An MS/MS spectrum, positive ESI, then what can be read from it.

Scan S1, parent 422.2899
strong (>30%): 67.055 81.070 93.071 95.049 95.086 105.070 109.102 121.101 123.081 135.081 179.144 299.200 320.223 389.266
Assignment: The ion is C24H40NO5+. Collision energy 27.5.
Peak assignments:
- 320.223 C19H30NO3+
- 179.144 C12H19O+
- 135.081 C9H11O+
- 123.081 C8H11O+
- 121.101 C9H13+
- 109.102 C8H13+
- 105.070 C8H9+
- 95.086 C7H11+
- 95.049 C6H7O+
- 93.071 C7H9+
- 81.070 C6H9+
- 67.055 C5H7+

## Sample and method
Source given for the study: Leonurus japonicus
Acquired on: Q Exactive
Project: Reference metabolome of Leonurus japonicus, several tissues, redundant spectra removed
